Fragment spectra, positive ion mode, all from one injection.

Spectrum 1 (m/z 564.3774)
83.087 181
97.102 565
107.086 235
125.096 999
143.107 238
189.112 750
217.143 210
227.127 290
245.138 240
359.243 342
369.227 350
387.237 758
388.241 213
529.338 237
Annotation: C28H54NO10+; most likely C28H50O10 as [M+NH4]+. No structure assigned. It comes off at 4.7 min.
Peaks:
  m/z 97.102 C7H13+
  m/z 107.086 C8H11+
  m/z 143.107 C8H15O2+
  m/z 189.112 C9H17O4+
  m/z 217.143 C11H21O4+
  m/z 227.127 C12H19O4+
  m/z 245.138 C12H21O5+
  m/z 359.243 C19H35O6+
  m/z 387.237 C20H35O7+ (C8H19NO3 lost)
  m/z 529.338 C28H49O9+ (H2O + NH3 lost)

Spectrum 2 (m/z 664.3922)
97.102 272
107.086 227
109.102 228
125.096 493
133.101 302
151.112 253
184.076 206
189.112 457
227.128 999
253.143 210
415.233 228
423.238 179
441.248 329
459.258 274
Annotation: The ion is C32H58NO13+. It comes off at 4.8 min.
Peaks:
  m/z 97.102 C7H13+
  m/z 107.086 C8H11+
  m/z 109.102 C8H13+
  m/z 133.101 C10H13+
  m/z 151.112 C10H15O+
  m/z 184.076 C12H10NO+
  m/z 189.112 C9H17O4+
  m/z 227.128 C12H19O4+
  m/z 253.143 C14H21O4+
  m/z 415.233 C21H35O8+
  m/z 441.248 C23H37O8+
  m/z 459.258 C23H39O9+

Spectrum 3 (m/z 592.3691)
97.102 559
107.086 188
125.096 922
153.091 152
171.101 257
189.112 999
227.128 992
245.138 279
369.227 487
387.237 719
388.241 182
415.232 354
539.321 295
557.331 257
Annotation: C29H54NO11+; most likely C29H50O11 as [M+NH4]+. No structure assigned. It comes off at 4.8 min.
Peaks:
  m/z 97.102 C7H13+
  m/z 107.086 C8H11+
  m/z 153.091 C9H13O2+
  m/z 171.101 C9H15O3+
  m/z 189.112 C9H17O4+
  m/z 227.128 C12H19O4+
  m/z 245.138 C12H21O5+
  m/z 369.227 C20H33O6+
  m/z 387.237 C20H35O7+
  m/z 415.232 C21H35O8+ (C8H19NO3 lost)
  m/z 539.321 C29H47O9+ (2 H2O + NH3 lost)
  m/z 557.331 C29H49O10+ (H2O + NH3 lost)

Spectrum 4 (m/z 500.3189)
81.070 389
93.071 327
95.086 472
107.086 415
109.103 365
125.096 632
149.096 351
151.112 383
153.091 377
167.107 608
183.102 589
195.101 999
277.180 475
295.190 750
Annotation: The ion is C26H46NO8+. It comes off at 4.8 min.
Peaks:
  m/z 81.070 C6H9+
  m/z 95.086 C7H11+
  m/z 107.086 C8H11+
  m/z 149.096 C10H13O+
  m/z 151.112 C10H15O+
  m/z 153.091 C9H13O2+
  m/z 167.107 C10H15O2+
  m/z 183.102 C10H15O3+
  m/z 195.101 C11H15O3+
  m/z 277.180 C17H25O3+
  m/z 295.190 C17H27O4+

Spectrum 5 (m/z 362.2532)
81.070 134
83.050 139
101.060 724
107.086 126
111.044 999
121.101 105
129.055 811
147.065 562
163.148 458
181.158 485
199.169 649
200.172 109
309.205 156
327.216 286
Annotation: C18H36NO6+; most likely C18H32O6 as [M+NH4]+. No structure assigned. Class: Fatty Acyls. It comes off at 4.9 min.
Peaks:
  m/z 81.070 C6H9+
  m/z 83.050 C5H7O+
  m/z 101.060 C5H9O2+
  m/z 107.086 C8H11+
  m/z 111.044 C6H7O2+
  m/z 129.055 C6H9O3+
  m/z 147.065 C6H11O4+
  m/z 163.148 C12H19+ (C6H17NO6 lost)
  m/z 181.158 C12H21O+ (C6H15NO5 lost)
  m/z 199.169 C12H23O2+ (C6H13NO4 lost)
  m/z 309.205 C18H29O4+ (2 H2O + NH3 lost)
  m/z 327.216 C18H31O5+ (H2O + NH3 lost)
Structure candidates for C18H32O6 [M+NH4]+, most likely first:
  O=C(O)CCCCCCCCCCCOC(=O)CCCCC(=O)O (in silico), p=12%
  none of these, p=88%

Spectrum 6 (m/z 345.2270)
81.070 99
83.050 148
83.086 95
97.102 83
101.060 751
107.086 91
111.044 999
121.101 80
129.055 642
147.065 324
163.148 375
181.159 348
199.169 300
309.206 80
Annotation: C18H33O6+; most likely C18H32O6 as [M+H]+. No structure assigned. It comes off at 4.9 min.
Peaks:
  m/z 81.070 C6H9+
  m/z 83.050 C5H7O+
  m/z 83.086 C6H11+
  m/z 97.102 C7H13+
  m/z 101.060 C5H9O2+
  m/z 107.086 C8H11+
  m/z 111.044 C6H7O2+
  m/z 129.055 C6H9O3+
  m/z 147.065 C6H11O4+ (C12H22O2 lost)
  m/z 163.148 C12H19+ (C6H14O6 lost)
  m/z 181.159 C12H21O+ (C6H12O5 lost)
  m/z 199.169 C12H23O2+ (C6H10O4 lost)
  m/z 309.206 C18H29O4+ (2 H2O lost)
Structure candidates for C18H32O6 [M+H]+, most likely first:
  O=C(O)CCCCCCCCCCCOC(=O)CCCCC(=O)O (in silico), p=12%
  none of these, p=88%

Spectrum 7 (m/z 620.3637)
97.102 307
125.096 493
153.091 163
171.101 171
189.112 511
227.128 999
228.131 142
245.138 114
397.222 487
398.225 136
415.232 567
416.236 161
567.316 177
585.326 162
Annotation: Tentative composition C30H54NO12+. It comes off at 4.9 min.
Peaks:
  m/z 97.102 C7H13+
  m/z 153.091 C9H13O2+
  m/z 171.101 C9H15O3+
  m/z 189.112 C9H17O4+
  m/z 227.128 C12H19O4+
  m/z 245.138 C12H21O5+
  m/z 397.222 C21H33O7+
  m/z 415.232 C21H35O8+
  m/z 567.316 C30H47O10+ (2 H2O + NH3 lost)
  m/z 585.326 C30H49O11+ (H2O + NH3 lost)

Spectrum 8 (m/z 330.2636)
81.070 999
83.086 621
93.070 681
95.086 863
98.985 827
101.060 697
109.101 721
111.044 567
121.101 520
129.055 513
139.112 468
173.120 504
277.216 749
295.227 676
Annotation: The ion is C18H36NO4+. It comes off at 4.9 min.
Peaks:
  m/z 81.070 C6H9+
  m/z 83.086 C6H11+
  m/z 93.070 C7H9+
  m/z 95.086 C7H11+
  m/z 101.060 C5H9O2+
  m/z 109.101 C8H13+
  m/z 111.044 C6H7O2+
  m/z 129.055 C6H9O3+
  m/z 139.112 C9H15O+ (C9H21NO3 lost)
  m/z 173.120 C12H15N+•
  m/z 277.216 C18H29O2+ (2 H2O + NH3 lost)
  m/z 295.227 C18H31O3+ (H2O + NH3 lost)

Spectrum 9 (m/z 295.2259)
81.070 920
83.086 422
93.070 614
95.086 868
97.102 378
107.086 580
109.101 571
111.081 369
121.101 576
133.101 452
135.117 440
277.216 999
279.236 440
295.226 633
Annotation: The ion is C18H31O3+. Co-elutes with scan 8, which gives this ion as a fragment: possibly formed in the source. It comes off at 4.9 min.
Peaks:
  m/z 81.070 C6H9+
  m/z 83.086 C6H11+
  m/z 93.070 C7H9+
  m/z 95.086 C7H11+
  m/z 97.102 C7H13+ (C11H18O3 lost)
  m/z 107.086 C8H11+ (C10H20O3 lost)
  m/z 109.101 C8H13+ (C10H18O3 lost)
  m/z 111.081 C7H11O+ (C11H20O2 lost)
  m/z 133.101 C10H13+ (C8H18O3 lost)
  m/z 135.117 C10H15+ (C8H16O3 lost)
  m/z 277.216 C18H29O2+ (H2O lost)
  m/z 295.226 C18H31O3+ precursor

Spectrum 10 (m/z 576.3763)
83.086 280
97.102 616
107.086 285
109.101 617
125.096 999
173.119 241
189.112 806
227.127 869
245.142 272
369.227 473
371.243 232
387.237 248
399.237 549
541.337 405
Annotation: The ion is C29H54NO10+. It comes off at 5.0 min.
Peaks:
  m/z 83.086 C6H11+
  m/z 97.102 C7H13+
  m/z 107.086 C8H11+
  m/z 109.101 C8H13+
  m/z 173.119 C12H15N+•
  m/z 189.112 C9H17O4+
  m/z 227.127 C12H19O4+
  m/z 245.142 C15H19NO2+•
  m/z 369.227 C20H33O6+
  m/z 371.243 C20H35O6+
  m/z 387.237 C20H35O7+ (C9H19NO3 lost)
  m/z 399.237 C21H35O7+ (C8H19NO3 lost)
  m/z 541.337 C29H49O9+ (H2O + NH3 lost)

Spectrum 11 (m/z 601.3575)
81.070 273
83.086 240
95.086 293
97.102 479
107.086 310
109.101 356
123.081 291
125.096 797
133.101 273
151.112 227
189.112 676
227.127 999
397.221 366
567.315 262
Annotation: The ion is C31H53O11+. Another ion of the same compound would help confirm this. It comes off at 5.0 min.
Peaks:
  m/z 81.070 C6H9+
  m/z 83.086 C6H11+
  m/z 95.086 C7H11+
  m/z 97.102 C7H13+
  m/z 107.086 C8H11+
  m/z 109.101 C8H13+
  m/z 133.101 C10H13+
  m/z 151.112 C10H15O+
  m/z 189.112 C9H17O4+
  m/z 227.127 C12H19O4+

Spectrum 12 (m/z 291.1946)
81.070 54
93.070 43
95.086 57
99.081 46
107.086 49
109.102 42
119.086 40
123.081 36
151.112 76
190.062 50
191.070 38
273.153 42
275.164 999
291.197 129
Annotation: The ion is C18H27O3+. It comes off at 5.0 min.
Peaks:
  m/z 81.070 C6H9+
  m/z 93.070 C7H9+ (C11H18O3 lost)
  m/z 95.086 C7H11+ (C11H16O3 lost)
  m/z 99.081 C6H11O+ (C12H16O2 lost)
  m/z 107.086 C8H11+ (C10H16O3 lost)
  m/z 109.102 C8H13+ (C10H14O3 lost)
  m/z 119.086 C9H11+ (C9H16O3 lost)
  m/z 151.112 C10H15O+ (C8H12O2 lost)
  m/z 275.164 C17H23O3+ (CH4 lost)
  m/z 291.197 C18H27O3+ precursor

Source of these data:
Listed for the study as a whole: Homo sapiens, environmental samples
Instrument: Orbitrap (Q-Exactive)
Preparation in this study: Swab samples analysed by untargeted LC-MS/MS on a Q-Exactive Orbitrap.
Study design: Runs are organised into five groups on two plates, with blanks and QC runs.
This injection: material: swab
Accession: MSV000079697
